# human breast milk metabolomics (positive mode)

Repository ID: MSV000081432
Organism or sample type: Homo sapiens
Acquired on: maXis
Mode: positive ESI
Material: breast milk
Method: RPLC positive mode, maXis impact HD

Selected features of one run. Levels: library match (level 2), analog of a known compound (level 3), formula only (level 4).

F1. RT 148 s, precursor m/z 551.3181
+++ above 25% of base peak at m/z 438.2335 [C20H32N5O6+] 226.1184 [C10H16N3O3+] 341.1808 183.1492 [C10H19N2O+] 439.2366 211.1428.
++ 5-25% at m/z 323.1727 [C15H23N4O4+] 436.2595 227.1201 98.0590.
Likely formula C26H42N6O7 ([M+H]+, ion C26H43N6O7+). Likely class: Polypeptides. Confidence 0.98.
Candidates for C26H42N6O7 [M+H]+, with the chance of each: CCC(C)C(N)C(=O)N1CCCC1C(=O)N1CCCC1C(=O)NC(CCC(N)=O)C(=O)N1CCCC1C(=O)O (in silico), p=8% | CC(C)CC(N)C(=O)N1CCCC1C(=O)N1CCCC1C(=O)NC(CCC(N)=O)C(=O)N1CCCC1C(=O)O (in silico), p=4% | none of these, p=88%

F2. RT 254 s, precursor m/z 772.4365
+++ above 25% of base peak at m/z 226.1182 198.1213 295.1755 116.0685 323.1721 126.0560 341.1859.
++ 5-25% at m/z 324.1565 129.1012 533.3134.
No confident match or formula.

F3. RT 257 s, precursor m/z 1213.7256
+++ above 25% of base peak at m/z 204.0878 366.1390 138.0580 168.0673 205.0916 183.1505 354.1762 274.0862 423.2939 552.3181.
No confident match or formula.

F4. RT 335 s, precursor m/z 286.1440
+++ above 25% of base peak at m/z 201.0547 [C12H9O3+ (C5H11N lost)] 171.0446 [C11H7O2+] 135.0440 [C8H7O2+] 115.0546 [C9H7+] 286.1414 [C17H20NO3+ precursor].
++ 5-25% at m/z 143.0498 [C10H7O+] 202.0600 159.0422 173.0602 [C11H9O2+] 143.0738.
[M+H]+ of C17H19NO3. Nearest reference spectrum Piperine, O=C(C=CC=Cc1ccc2c(c1)OCO2)N1CCCCC1; the fit is partial, so an isomer is as likely.

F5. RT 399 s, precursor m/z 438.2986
+++ above 25% of base peak at m/z 266.2848 [C18H36N+] 284.2949 [C18H38NO+].
++ 5-25% at m/z 267.2880 364.2590 [C18H39NO4P+ (C3H6O2 lost)] 438.2963 [C21H45NO6P+ precursor] 155.0110 [C3H8O5P+] 420.2881 [C21H43NO5P+ (H2O lost)].
+ below 5% at m/z 285.2970 421.2834 98.9846 [H4O4P+].
C21H44NO6P, seen as [M+H]+: LPE O-16:1.

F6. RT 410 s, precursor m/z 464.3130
+++ above 25% of base peak at m/z 292.2997 [C20H38N+] 310.3097 [C20H40NO+] 293.3030.
++ 5-25% at m/z 464.3099 [C23H47NO6P+ precursor] 155.0106 [C3H8O5P+] 98.9842 [H4O4P+] 311.3148 294.3070 446.3006 [C23H45NO5P+ (H2O lost)] 142.0264 [C2H9NO4P+].
Likely formula C23H46NO6P ([M+H]+, ion C23H47NO6P+). Confidence 0.94.
Candidates for C23H46NO6P [M+H]+, with the chance of each: CCCCCC=CCC=CCCCCCCCCNCCOP(=O)(O)OCC(O)CO (in silico), p=14% | none of these, p=86%

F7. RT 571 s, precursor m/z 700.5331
+++ above 25% of base peak at m/z 337.2772 184.0756.
++ 5-25% at m/z 364.2652 338.2790 279.2723 559.5164 109.1044 149.1333 [C11H17+] 560.5099 266.2843 [C18H36N+].
Composition C39H75NO7P+; not identified further. Confidence 1.00.

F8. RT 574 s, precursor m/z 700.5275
+++ above 25% of base peak at m/z 337.2733 [C21H37O3+] 184.0733 [C5H15NO4P+].
++ 5-25% at m/z 338.2776 364.2600 [C18H39NO4P+] 279.2669 [C19H35O+] 266.2840 [C18H36N+] 559.5073 [C37H67O3+].
+ below 5% at m/z 95.0863 [C7H11+] 109.1004 [C8H13+] 306.2796 [C20H36NO+].
Composition C39H75NO7P+; not identified further. Confidence 1.00.

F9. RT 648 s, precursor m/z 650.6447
+++ above 25% of base peak at m/z 264.2695 [C18H34N+] 265.2760 282.2827 [C18H36NO+].
++ 5-25% at m/z 604.6379 [C41H82NO+ (CH2O2 lost)] 479.8066 648.4448 253.2739 97.1008 [C7H13+] 221.7902 266.2781.
Fragments are those of a ceramide. Mass fits Cer 18:1;O2/24:0, C42H83NO3, as [M+H]+.

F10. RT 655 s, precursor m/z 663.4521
+++ above 25% of base peak at m/z 495.2642 [C30H40O4P+] 551.3286 [C34H48O4P+] 607.3891 [C38H56O4P+ (C4H8 lost)] 496.2672 552.3308 439.2024 [C26H32O4P+].
++ 5-25% at m/z 663.4478 [C42H64O4P+ precursor] 608.3927 497.2708 383.1354.
Putatively Tris(2,4-di-tert-butylphenyl)phosphate (C42H63O4P, [M+H]+): CC(C)(C)c1ccc(OP(=O)(Oc2ccc(C(C)(C)C)cc2C(C)(C)C)Oc2ccc(C(C)(C)C)cc2C(C)(C)C)c(C(C)(C)C)c1
